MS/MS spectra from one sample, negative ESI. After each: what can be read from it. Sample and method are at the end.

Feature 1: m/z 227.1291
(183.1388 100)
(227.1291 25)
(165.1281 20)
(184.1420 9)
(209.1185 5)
The ion is C12H19O4-. Likely class: Fatty Acyls. Energy setting: 27.5.
Peak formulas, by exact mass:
227.1291: C12H19O4- (precursor)
209.1185: C12H17O3- (loss of H2O)
183.1388: C11H19O2- (loss of CO2)
165.1281: C11H17O- (loss of CH2O3)

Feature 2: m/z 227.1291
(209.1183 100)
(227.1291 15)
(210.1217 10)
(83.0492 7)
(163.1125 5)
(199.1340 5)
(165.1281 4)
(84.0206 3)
The ion is C12H19O4-. Energy setting: 27.5.
Peak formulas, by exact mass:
227.1291: C12H19O4- (precursor)
209.1183: C12H17O3- (loss of H2O)
199.1340: C11H19O3- (loss of CO)
165.1281: C11H17O- (loss of CH2O3)
163.1125: C11H15O- (loss of CH2O2 + H2O)

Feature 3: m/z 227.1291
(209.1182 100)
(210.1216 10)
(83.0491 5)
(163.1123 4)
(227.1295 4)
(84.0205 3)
The ion is C12H19O4-. Energy setting: 27.5.
Peak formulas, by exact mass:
227.1295: C12H19O4- (precursor)
209.1182: C12H17O3- (loss of H2O)
163.1123: C11H15O- (loss of CH2O2 + H2O)

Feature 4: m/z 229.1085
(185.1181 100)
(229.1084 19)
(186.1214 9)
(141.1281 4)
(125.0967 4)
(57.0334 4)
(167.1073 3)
C11H17O5-; most likely C11H18O5 as [M-H]-. No structure assigned. Energy setting: 27.5.
Peak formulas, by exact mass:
229.1084: C11H17O5- (precursor)
185.1181: C10H17O3- (loss of CO2)

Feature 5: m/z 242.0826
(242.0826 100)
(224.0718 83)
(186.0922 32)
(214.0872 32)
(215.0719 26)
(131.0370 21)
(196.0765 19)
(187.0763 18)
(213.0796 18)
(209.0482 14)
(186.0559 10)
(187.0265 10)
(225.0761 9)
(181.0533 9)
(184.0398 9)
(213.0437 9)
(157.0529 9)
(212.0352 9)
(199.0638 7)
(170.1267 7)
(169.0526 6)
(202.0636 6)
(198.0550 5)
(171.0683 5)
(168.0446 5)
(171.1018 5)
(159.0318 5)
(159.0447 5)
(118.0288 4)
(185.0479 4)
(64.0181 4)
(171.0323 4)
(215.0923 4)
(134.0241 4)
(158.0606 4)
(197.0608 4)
The ion is C14H12NO3-. Energy setting: 27.5.
Peak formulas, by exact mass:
242.0826: C14H12NO3- (precursor)
224.0718: C14H10NO2- (loss of H2O)
215.0719: C13H11O3- (loss of HCN)
214.0872: C13H12NO2- (loss of CO)
213.0796: C13H11NO2-•
213.0437: C12H7NO3-•
209.0482: C13H7NO2-•
197.0608: C13H9O2- (loss of CH3NO)
196.0765: C13H10NO- (loss of CH2O2)
187.0763: C12H11O2- (loss of C2HNO)
186.0922: C12H12NO- (loss of C2O2)
186.0559: C11H8NO2- (loss of C3H4O)
181.0533: C12H7NO-•
159.0447: C10H7O2- (loss of C4H5NO)
158.0606: C10H8NO- (loss of C4H4O2)
157.0529: C10H7NO-•
134.0241: C7H4NO2-
131.0370: C8H5NO-•

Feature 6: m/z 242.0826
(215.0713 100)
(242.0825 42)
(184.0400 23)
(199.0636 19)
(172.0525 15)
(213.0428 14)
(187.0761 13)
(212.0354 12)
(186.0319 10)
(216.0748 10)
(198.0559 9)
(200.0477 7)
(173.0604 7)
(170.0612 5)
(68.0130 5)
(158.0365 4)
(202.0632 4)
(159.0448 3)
The ion is C14H12NO3-. Energy setting: 27.5.
Peak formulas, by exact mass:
242.0825: C14H12NO3- (precursor)
215.0713: C13H11O3- (loss of HCN)
213.0428: C12H7NO3-•
199.0636: C12H9NO2-•
198.0559: C12H8NO2- (loss of C2H4O)
187.0761: C12H11O2- (loss of C2HNO)
186.0319: C11H6O3-•
184.0400: C11H6NO2- (loss of C3H6O)
173.0604: C11H9O2- (loss of C3H3NO)
172.0525: C11H8O2-•
170.0612: C11H8NO- (loss of C3H4O2)

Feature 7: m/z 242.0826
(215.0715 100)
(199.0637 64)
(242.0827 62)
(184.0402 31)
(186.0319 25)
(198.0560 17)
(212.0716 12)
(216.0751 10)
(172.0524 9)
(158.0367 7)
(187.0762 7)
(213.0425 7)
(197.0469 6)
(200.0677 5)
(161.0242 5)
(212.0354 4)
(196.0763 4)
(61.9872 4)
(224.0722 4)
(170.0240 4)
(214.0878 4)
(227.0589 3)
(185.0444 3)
The ion is C14H12NO3-. Energy setting: 27.5.
Peak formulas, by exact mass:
242.0827: C14H12NO3- (precursor)
224.0722: C14H10NO2- (loss of H2O)
215.0715: C13H11O3- (loss of HCN)
212.0716: C13H10NO2- (loss of CH2O)
199.0637: C12H9NO2-•
198.0560: C12H8NO2- (loss of C2H4O)
196.0763: C13H10NO- (loss of CH2O2)
187.0762: C12H11O2- (loss of C2HNO)
186.0319: C11H6O3-•
184.0402: C11H6NO2- (loss of C3H6O)
161.0242: C9H5O3- (loss of C5H7N)

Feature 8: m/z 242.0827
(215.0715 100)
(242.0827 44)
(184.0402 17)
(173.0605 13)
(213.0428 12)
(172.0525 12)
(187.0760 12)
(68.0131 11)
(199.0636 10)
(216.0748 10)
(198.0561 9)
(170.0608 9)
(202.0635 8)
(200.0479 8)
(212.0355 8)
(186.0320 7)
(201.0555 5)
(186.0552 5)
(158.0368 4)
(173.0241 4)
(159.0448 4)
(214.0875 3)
The ion is C14H12NO3-. Energy setting: 27.5.
Peak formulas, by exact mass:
242.0827: C14H12NO3- (precursor)
215.0715: C13H11O3- (loss of HCN)
213.0428: C12H7NO3-•
201.0555: C12H9O3- (loss of C2H3N)
199.0636: C12H9NO2-•
198.0561: C12H8NO2- (loss of C2H4O)
187.0760: C12H11O2- (loss of C2HNO)
184.0402: C11H6NO2- (loss of C3H6O)
173.0605: C11H9O2- (loss of C3H3NO)
172.0525: C11H8O2-•
170.0608: C11H8NO- (loss of C3H4O2)

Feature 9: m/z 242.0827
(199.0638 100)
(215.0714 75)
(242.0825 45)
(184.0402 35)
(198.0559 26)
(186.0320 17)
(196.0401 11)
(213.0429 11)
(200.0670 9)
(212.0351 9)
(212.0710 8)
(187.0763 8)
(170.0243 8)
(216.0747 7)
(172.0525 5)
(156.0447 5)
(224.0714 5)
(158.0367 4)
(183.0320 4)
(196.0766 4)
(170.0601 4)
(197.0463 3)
The ion is C14H12NO3-. Energy setting: 27.5.
Peak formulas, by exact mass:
242.0825: C14H12NO3- (precursor)
224.0714: C14H10NO2- (loss of H2O)
215.0714: C13H11O3- (loss of HCN)
213.0429: C12H7NO3-•
199.0638: C12H9NO2-•
198.0559: C12H8NO2- (loss of C2H4O)
187.0763: C12H11O2- (loss of C2HNO)
186.0320: C11H6O3-•
184.0402: C11H6NO2- (loss of C3H6O)

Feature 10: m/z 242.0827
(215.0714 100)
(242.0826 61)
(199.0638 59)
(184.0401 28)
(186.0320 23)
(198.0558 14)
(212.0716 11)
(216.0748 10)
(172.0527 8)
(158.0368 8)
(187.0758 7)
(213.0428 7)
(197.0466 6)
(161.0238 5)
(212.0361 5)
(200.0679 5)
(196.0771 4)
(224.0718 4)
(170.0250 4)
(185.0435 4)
The ion is C14H12NO3-. Energy setting: 27.5.
Peak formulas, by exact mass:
242.0826: C14H12NO3- (precursor)
215.0714: C13H11O3- (loss of HCN)
212.0716: C13H10NO2- (loss of CH2O)
199.0638: C12H9NO2-•
198.0558: C12H8NO2- (loss of C2H4O)
186.0320: C11H6O3-•
184.0401: C11H6NO2- (loss of C3H6O)
161.0238: C9H5O3- (loss of C5H7N)

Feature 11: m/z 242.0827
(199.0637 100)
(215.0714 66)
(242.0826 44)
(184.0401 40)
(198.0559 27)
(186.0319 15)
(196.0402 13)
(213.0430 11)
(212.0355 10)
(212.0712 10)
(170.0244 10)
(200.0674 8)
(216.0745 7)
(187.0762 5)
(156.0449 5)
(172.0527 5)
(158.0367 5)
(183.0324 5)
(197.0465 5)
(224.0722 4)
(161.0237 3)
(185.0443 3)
The ion is C14H12NO3-. Energy setting: 27.5.
Peak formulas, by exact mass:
242.0826: C14H12NO3- (precursor)
215.0714: C13H11O3- (loss of HCN)
213.0430: C12H7NO3-•
199.0637: C12H9NO2-•
198.0559: C12H8NO2- (loss of C2H4O)
187.0762: C12H11O2- (loss of C2HNO)
186.0319: C11H6O3-•
184.0401: C11H6NO2- (loss of C3H6O)
156.0449: C10H6NO- (loss of C4H6O2)

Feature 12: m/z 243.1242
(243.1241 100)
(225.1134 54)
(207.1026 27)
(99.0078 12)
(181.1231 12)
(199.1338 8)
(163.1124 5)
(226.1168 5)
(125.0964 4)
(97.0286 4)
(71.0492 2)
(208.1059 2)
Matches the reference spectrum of 4-Oxododecanedioic acid. Formula C12H20O5, ion [M-H]-, structure C(CCCC(=O)O)CCCC(=O)CCC(=O)O. In shorthand, FA 12:2;O3. Belongs to Keto acids and derivatives. Energy setting: 27.5.
Peak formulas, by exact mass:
243.1241: C12H19O5- (precursor)
225.1134: C12H17O4- (loss of H2O)
207.1026: C12H15O3- (loss of 2 H2O)
199.1338: C11H19O3- (loss of CO2)
181.1231: C11H17O2- (loss of CH2O3)
163.1124: C11H15O- (loss of CH4O4)

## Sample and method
Species named by the depositors: Macadamia ternifolia
Mass spectrometer: Q Exactive
Title: Reference metabolome of Macadamia ternifolia, several tissues, redundant spectra removed
